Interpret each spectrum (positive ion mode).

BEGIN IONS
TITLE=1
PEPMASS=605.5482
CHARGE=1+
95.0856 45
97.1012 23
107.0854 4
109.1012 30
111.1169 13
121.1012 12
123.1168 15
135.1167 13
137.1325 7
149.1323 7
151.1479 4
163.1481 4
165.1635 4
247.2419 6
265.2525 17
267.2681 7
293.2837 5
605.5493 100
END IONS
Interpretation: Likely formula C39H74O5 ([M+H-H2O]+, ion C39H73O4+). Eluted at 59.3 min.
Annotated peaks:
95.0856 = C7H11+
97.1012 = C7H13+
107.0854 = C8H11+
109.1012 = C8H13+
111.1169 = C8H15+
121.1012 = C9H13+
123.1168 = C9H15+
135.1167 = C10H15+
137.1325 = C10H17+
149.1323 = C11H17+
151.1479 = C11H19+
163.1481 = C12H19+
165.1635 = C12H21+
247.2419 = C18H31+
265.2525 = C18H33O+
267.2681 = C18H35O+
293.2837 = C20H37O+
605.5493 = C39H73O4+ precursor

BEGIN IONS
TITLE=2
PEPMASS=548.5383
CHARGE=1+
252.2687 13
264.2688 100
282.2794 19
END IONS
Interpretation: Head-group and chain ions give ceramide: Cer 18:1;O2/18:0, C36H71NO3, [M+H-H2O]+. Eluted at 59.5 min.
Annotated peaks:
252.2687 = C17H34N+
264.2688 = C18H34N+
282.2794 = C18H36NO+

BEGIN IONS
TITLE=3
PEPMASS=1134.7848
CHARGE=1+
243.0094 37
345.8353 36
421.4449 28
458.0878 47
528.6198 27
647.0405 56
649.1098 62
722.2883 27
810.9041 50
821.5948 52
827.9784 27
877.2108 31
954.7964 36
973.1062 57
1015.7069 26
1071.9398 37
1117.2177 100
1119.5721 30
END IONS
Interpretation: Unassigned. Eluted at 59.7 min.

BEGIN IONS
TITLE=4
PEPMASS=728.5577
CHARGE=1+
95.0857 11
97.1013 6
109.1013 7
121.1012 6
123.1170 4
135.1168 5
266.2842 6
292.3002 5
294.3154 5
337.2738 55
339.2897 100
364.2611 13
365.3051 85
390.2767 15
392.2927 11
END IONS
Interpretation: Likely formula C41H78NO7P ([M+H]+, ion C41H79NO7P+). Eluted at 59.8 min.
Annotated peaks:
95.0857 = C7H11+
97.1013 = C7H13+
109.1013 = C8H13+
121.1012 = C9H13+
123.1170 = C9H15+
135.1168 = C10H15+
266.2842 = C18H36N+
292.3002 = C20H38N+
294.3154 = C20H40N+
337.2738 = C21H37O3+
339.2897 = C21H39O3+
365.3051 = C23H41O3+

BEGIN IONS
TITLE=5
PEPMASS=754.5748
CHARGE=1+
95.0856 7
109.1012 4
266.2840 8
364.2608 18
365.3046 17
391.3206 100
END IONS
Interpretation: Ion formula C43H81NO7P+; adduct and structure open. Eluted at 60.0 min.
Annotated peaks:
95.0856 = C7H11+
109.1012 = C8H13+
266.2840 = C18H36N+
364.2608 = C18H39NO4P+
365.3046 = C23H41O3+
391.3206 = C25H43O3+

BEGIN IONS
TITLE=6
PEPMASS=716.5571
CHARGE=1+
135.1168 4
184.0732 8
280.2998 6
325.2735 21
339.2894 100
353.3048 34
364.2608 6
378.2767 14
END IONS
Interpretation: Likely formula C40H78NO7P ([M+H]+, ion C40H79NO7P+). Likely class: Glycerophospholipids. Eluted at 60.1 min.
Annotated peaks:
135.1168 = C10H15+
184.0732 = C5H15NO4P+
280.2998 = C19H38N+
325.2735 = C20H37O3+
339.2894 = C21H39O3+
353.3048 = C22H41O3+
364.2608 = C18H39NO4P+

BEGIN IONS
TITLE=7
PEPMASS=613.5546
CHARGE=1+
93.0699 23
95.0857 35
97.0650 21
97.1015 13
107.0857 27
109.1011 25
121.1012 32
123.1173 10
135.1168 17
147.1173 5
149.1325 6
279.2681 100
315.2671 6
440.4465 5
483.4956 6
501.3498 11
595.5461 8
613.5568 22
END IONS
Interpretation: Best formula C41H72O3 as [M+H]+; not identified further. Eluted at 60.2 min.
Annotated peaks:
93.0699 = C7H9+
95.0857 = C7H11+
97.0650 = C6H9O+
97.1015 = C7H13+
107.0857 = C8H11+
109.1011 = C8H13+
121.1012 = C9H13+
123.1173 = C9H15+
135.1168 = C10H15+
147.1173 = C11H15+
149.1325 = C11H17+
279.2681 = C19H35O+
315.2671 = C22H35O+
595.5461 = C41H71O2+
613.5568 = C41H73O3+ precursor

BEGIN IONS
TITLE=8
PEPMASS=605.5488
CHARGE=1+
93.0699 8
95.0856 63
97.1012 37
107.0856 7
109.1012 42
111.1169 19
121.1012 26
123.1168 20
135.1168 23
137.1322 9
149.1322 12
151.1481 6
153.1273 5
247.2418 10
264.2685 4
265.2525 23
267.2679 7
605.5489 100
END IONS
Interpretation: Ion formula C39H73O4+; adduct and structure open. Eluted at 60.2 min.
Annotated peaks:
93.0699 = C7H9+
95.0856 = C7H11+
97.1012 = C7H13+
107.0856 = C8H11+
109.1012 = C8H13+
111.1169 = C8H15+
121.1012 = C9H13+
123.1168 = C9H15+
135.1168 = C10H15+
137.1322 = C10H17+
149.1322 = C11H17+
151.1481 = C11H19+
153.1273 = C10H17O+
247.2418 = C18H31+
265.2525 = C18H33O+
267.2679 = C18H35O+
605.5489 = C39H73O4+ precursor

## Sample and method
Species: Homo sapiens
Mass spectrometer: LTQ Orbitrap Velos
Study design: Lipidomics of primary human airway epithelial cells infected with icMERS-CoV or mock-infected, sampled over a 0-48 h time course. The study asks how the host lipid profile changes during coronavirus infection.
This injection: material: primary human airway epithelial cells; time: 0 h; method: lipidomics LC-MS/MS positive mode, HSS T3 column, LTQ Orbitrap Velos; treatment: mock infection
Data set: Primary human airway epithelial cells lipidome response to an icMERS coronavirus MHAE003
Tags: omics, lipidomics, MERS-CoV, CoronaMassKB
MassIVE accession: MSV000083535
